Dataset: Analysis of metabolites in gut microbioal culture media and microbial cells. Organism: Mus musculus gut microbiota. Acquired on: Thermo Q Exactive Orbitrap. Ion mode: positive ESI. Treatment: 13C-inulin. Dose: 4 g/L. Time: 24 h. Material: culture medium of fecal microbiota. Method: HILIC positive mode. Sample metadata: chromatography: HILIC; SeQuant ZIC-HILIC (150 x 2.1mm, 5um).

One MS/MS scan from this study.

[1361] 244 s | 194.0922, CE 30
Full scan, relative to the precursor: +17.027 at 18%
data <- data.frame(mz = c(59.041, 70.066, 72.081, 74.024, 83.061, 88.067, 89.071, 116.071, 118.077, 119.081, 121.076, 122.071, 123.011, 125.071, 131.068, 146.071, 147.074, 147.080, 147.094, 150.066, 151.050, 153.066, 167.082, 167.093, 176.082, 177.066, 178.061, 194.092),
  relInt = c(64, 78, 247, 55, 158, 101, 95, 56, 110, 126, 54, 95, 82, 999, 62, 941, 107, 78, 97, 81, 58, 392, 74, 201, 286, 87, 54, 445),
  annotation = c(NA, "C4H8N+", NA, "C2H4NO2+", "C4H7N2+", NA, "C3H9N2O+", "C5H10NO2+ (C4H2N2 lost)", NA, NA, "C7H9N2+ (C2H3NO2 lost)", "C6H8N3+ (C3H4O2 lost)", NA, "C6H9N2O+ (C3H3NO lost)", NA, "C8H8N3+ (CH4O2 lost)", NA, NA, NA, "C7H8N3O+ (C2H4O lost)", "C7H7N2O2+ (C2H5N lost)", "C7H9N2O2+ (C2H3N lost)", "C8H11N2O2+ (HCN lost)", NA, "C9H10N3O+ (H2O lost)", "C9H9N2O2+ (NH3 lost)", "C8H8N3O2+ (CH4 lost)", "C9H12N3O2+ (precursor)"))
Composition C9H12N3O2+; not identified further. Confidence 0.96.
